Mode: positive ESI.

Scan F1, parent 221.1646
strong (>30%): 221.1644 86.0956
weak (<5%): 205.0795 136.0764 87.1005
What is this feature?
Likely formula C13H20N2O ([M+H]+, ion C13H21N2O+). It comes off at 157 s.
Ranked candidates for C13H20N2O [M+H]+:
  prilocaine, CCCNC(C)C(=O)Nc1ccccc1C (0.16)
  CCN(C)C(C)C(=O)Nc1ccccc1C (in silico) (0.03)
  none of these (0.81)
Fragment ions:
  m/z 86.0956 C5H12N+ (loss of C8H9NO)
  m/z 221.1644 C13H21N2O+ precursor

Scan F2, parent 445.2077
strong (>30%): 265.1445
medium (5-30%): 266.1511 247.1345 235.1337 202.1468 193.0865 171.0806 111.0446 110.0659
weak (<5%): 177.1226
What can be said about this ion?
Level 3: C21H32O10 | [M+H]+ | CC(C=CC1(O)C2(C)COC1(C)CC(OC1OC(CO)C(O)C(O)C1O)C2)=CC(=O)O or isomer. Belongs to Prenol lipids. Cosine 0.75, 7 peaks. It comes off at 162 s.
Fragment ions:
  m/z 111.0446 C6H7O2+
  m/z 193.0865 C11H13O3+
  m/z 235.1337 C14H19O3+
  m/z 247.1345 C15H19O3+ (loss of C6H14O7)
  m/z 265.1445 C15H21O4+ (loss of C6H12O6)

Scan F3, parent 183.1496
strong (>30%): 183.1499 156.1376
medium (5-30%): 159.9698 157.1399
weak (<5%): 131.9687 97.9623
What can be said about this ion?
Likely formula C10H18N2O ([M+H]+, ion C10H19N2O+). It comes off at 203 s.
Fragment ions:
  m/z 156.1376 C9H18NO+ (loss of HCN)
  m/z 183.1499 C10H19N2O+ precursor

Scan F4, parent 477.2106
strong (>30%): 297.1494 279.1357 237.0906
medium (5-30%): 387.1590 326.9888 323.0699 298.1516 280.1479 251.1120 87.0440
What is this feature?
Ion formula C25H33O9+; adduct and structure open. It comes off at 208 s.
Fragment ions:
  m/z 87.0440 C4H7O2+
  m/z 237.0906 C16H13O2+
  m/z 251.1120 C10H19O7+
  m/z 279.1357 C19H19O2+ (loss of C6H14O7)
  m/z 297.1494 C19H21O3+ (loss of C6H12O6)
  m/z 387.1590 C25H23O4+ (loss of H10O5)

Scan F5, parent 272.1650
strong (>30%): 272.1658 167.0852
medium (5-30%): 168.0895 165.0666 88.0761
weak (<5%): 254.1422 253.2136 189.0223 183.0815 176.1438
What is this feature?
[M+H]+ of C17H21NO2: Diphenhydramine-N-oxide, C[N+](C)([O-])CCOC(c1ccccc1)c1ccccc1. Likely class: Benzene and substituted derivatives. It comes off at 232 s.
Ranked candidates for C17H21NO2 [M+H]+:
  Diphenhydramine-N-oxide, C[N+](C)([O-])CCOC(c1ccccc1)c1ccccc1 (0.92)
  none of these (0.08)
Fragment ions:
  m/z 88.0761 C4H10NO+ (*CC[N+](C)(C)[O-])
  m/z 167.0852 C13H11+ (*C(c1ccccc1)c1ccccc1)
  m/z 183.0815 C13H11O+ (*OC(c1ccccc1)c1ccccc1)
  m/z 272.1658 C17H22NO2+ precursor

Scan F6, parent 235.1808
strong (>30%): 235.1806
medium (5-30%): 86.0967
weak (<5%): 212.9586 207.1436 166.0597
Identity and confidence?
Likely formula C14H22N2O ([M+H]+, ion C14H23N2O+). It comes off at 278 s.
Fragment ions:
  m/z 86.0967 C5H12N+ (loss of C9H11NO)
  m/z 235.1806 C14H23N2O+ precursor

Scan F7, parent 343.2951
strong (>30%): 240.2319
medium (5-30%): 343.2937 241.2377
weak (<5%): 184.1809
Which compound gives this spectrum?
Ion formula C19H39N2O3+; adduct and structure open. Likely class: Carboxylic acids and derivatives. It comes off at 282 s.
Fragment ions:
  m/z 240.2319 C15H30NO+ (loss of C4H9NO2)
  m/z 343.2937 C19H39N2O3+ precursor

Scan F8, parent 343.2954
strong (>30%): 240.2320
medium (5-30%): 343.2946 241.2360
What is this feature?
Ion formula C19H39N2O3+; adduct and structure open. Likely class: Carboxylic acids and derivatives. It comes off at 284 s.
Fragment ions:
  m/z 240.2320 C15H30NO+ (loss of C4H9NO2)
  m/z 343.2946 C19H39N2O3+ precursor

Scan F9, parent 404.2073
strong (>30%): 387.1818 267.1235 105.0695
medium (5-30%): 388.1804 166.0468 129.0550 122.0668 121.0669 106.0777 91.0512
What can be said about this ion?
Likely formula C22H26O6 ([M+NH4]+, ion C22H30NO6+). It comes off at 289 s.
Ranked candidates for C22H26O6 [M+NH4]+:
  Cc1ccc(C2OC3COC(c4ccc(C)cc4)OC3C(C(O)CO)O2)cc1 (0.47)
  CC1(c2ccccc2)OC2COC(C)(c3ccccc3)OC2C(C(O)CO)O1 (0.05)
  Cc1ccc(C2OCC(C3OC(c4ccc(C)cc4)OC3C(O)CO)O2)cc1 (0.05)
  Cc1ccc(C2OCC(C(O)C(O)C3COC(c4ccc(C)cc4)O3)O2)cc1 (0.04)
  Cc1ccccc1C1OC2COC(c3ccccc3C)OC2C(C(O)CO)O1 (0.03)
  none of these (0.36)
Fragment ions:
  m/z 105.0695 C8H9+
  m/z 106.0777 C8H10+•
  m/z 129.0550 C6H9O3+
  m/z 267.1235 C14H19O5+ (loss of C8H11NO)
  m/z 387.1818 C22H27O6+ (loss of NH3)

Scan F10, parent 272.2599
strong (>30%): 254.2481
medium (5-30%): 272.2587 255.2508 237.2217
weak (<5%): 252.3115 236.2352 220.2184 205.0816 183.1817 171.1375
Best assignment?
Likely formula C16H33NO2 ([M+H]+, ion C16H34NO2+). It comes off at 298 s.
Fragment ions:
  m/z 236.2352 C16H30N+ (loss of 2 H2O)
  m/z 237.2217 C16H29O+ (loss of H2O + NH3)
  m/z 254.2481 C16H32NO+ (loss of H2O)
  m/z 272.2587 C16H34NO2+ precursor

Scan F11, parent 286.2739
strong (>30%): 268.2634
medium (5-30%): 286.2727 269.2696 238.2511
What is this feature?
Ion formula C17H36NO2+; adduct and structure open. It comes off at 313 s.
Fragment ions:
  m/z 238.2511 C16H32N+ (loss of CH4O2)
  m/z 268.2634 C17H34NO+ (loss of H2O)
  m/z 286.2727 C17H36NO2+ precursor

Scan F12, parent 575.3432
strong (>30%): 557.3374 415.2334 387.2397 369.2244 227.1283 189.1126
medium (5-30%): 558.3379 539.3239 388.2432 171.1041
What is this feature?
Likely formula C29H50O11 ([M+H]+, ion C29H51O11+). Likely class: Glycerolipids. It comes off at 315 s.
Fragment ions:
  m/z 189.1126 C9H17O4+
  m/z 227.1283 C12H19O4+
  m/z 369.2244 C20H33O6+
  m/z 387.2397 C20H35O7+ (loss of C9H16O4)
  m/z 415.2334 C21H35O8+ (loss of C8H16O3)
  m/z 539.3239 C29H47O9+ (loss of 2 H2O)
  m/z 558.3379 C29H50O10+•

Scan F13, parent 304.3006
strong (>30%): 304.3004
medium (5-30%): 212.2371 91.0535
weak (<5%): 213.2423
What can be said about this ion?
[M]+ of C21H38N: Benzododecinium, CCCCCCCCCCCC[N+](C)(C)Cc1ccccc1, or an isomer much like it. Likely class: Benzene and substituted derivatives. It comes off at 340 s.
Ranked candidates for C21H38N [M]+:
  Benzododecinium, CCCCCCCCCCCC[N+](C)(C)Cc1ccccc1 (0.97)
  none of these (0.03)
Fragment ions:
  m/z 91.0535 C7H7+
  m/z 212.2371 C14H30N+ (loss of C7H8)
  m/z 304.3004 C21H38N+ precursor

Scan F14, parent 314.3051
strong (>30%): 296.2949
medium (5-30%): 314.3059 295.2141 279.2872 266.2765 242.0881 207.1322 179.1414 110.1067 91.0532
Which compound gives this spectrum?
Ion formula C19H40NO2+; adduct and structure open. It comes off at 343 s.
Ranked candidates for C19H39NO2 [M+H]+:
  2-(methylamino)octadec-4-ene-1,3-diol, CCCCCCCCCCCCCC=CC(O)C(CO)NC (0.04)
  19-aminononadecanoic acid, NCCCCCCCCCCCCCCCCCCC(=O)O (0.03)
  none of these (0.93)
Fragment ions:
  m/z 91.0532 C7H7+
  m/z 296.2949 C19H38NO+ (loss of H2O)
  m/z 314.3059 C19H40NO2+ precursor

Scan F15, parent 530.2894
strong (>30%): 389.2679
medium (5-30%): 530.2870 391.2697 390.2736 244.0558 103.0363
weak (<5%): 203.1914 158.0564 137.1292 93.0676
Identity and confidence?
Ion formula C26H45NO8P+; adduct and structure open. It comes off at 351 s.
Fragment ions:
  m/z 389.2679 C24H37O4+ (loss of C2H8NO4P)
  m/z 530.2870 C26H45NO8P+ precursor

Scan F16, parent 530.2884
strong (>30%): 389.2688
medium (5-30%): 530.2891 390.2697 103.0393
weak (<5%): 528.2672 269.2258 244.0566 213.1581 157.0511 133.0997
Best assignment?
Ion formula C26H45NO8P+; adduct and structure open. Likely class: Glycerophospholipids. It comes off at 352 s.
Fragment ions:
  m/z 103.0393 C4H7O3+
  m/z 389.2688 C24H37O4+ (loss of C2H8NO4P)
  m/z 530.2891 C26H45NO8P+ precursor

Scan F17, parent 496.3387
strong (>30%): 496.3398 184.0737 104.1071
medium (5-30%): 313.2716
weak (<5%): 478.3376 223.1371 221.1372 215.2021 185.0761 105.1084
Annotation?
LPC 16:0, C24H50NO7P, [M+H]+; lysophosphatidylcholine by its class-specific fragments. It comes off at 355 s.
Fragment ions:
  m/z 104.1071 C5H14NO+
  m/z 184.0737 C5H15NO4P+
  m/z 313.2716 C19H37O3+ (loss of C5H14NO4P)
  m/z 496.3398 C24H51NO7P+ precursor

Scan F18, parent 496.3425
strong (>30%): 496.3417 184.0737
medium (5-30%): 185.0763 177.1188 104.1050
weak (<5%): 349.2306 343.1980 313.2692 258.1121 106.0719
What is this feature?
Ion formula C24H51NO7P+; adduct and structure open. Likely class: Glycerophospholipids. It comes off at 355 s.
Fragment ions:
  m/z 184.0737 C5H15NO4P+
  m/z 496.3417 C24H51NO7P+ precursor

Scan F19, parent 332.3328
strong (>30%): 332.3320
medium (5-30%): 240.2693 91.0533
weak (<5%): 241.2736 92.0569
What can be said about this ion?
[M]+ of C23H42N: Benzyl-dimethyl-tetradecylammonium, CCCCCCCCCCCCCC[N+](C)(C)Cc1ccccc1, or an isomer much like it. Likely class: Benzene and substituted derivatives. It comes off at 371 s.
Ranked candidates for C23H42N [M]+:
  Benzyl-dimethyl-tetradecylammonium, CCCCCCCCCCCCCC[N+](C)(C)Cc1ccccc1 (0.97)
  none of these (0.03)
Fragment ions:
  m/z 91.0533 C7H7+
  m/z 240.2693 C16H34N+ (loss of C7H8)
  m/z 332.3320 C23H42N+ precursor

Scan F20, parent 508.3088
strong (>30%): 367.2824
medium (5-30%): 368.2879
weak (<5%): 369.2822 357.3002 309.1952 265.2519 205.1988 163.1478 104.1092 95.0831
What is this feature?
Unassigned. It comes off at 372 s.

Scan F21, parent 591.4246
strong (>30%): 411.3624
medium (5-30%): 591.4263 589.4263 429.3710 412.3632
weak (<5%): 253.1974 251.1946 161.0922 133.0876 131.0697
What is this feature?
Likely formula C35H58O7 ([M+H]+, ion C35H59O7+). It comes off at 430 s.
Ranked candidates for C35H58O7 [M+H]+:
  CCC(CCC(C)C1CCC2C3C(=O)C=C4CC(OC5OC(CO)C(O)C(O)C5O)CCC4(C)C3CCC12C)C(C)C (0.47)
  none of these (0.53)
Fragment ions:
  m/z 411.3624 C29H47O+ (loss of C6H12O6)
  m/z 429.3710 C29H49O2+ (loss of C6H10O5)
  m/z 591.4263 C35H59O7+ precursor

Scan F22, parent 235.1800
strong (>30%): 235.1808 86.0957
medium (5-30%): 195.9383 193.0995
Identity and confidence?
Likely formula C14H22N2O ([M+H]+, ion C14H23N2O+). It comes off at 440 s.
Fragment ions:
  m/z 86.0957 C5H12N+ (loss of C9H11NO)
  m/z 235.1808 C14H23N2O+ precursor

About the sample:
Organism: Homo sapiens
Acquired on: maXis
Preparation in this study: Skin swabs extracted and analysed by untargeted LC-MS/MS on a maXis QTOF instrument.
Material: skin swab
Clinical group: psoriasis
Title: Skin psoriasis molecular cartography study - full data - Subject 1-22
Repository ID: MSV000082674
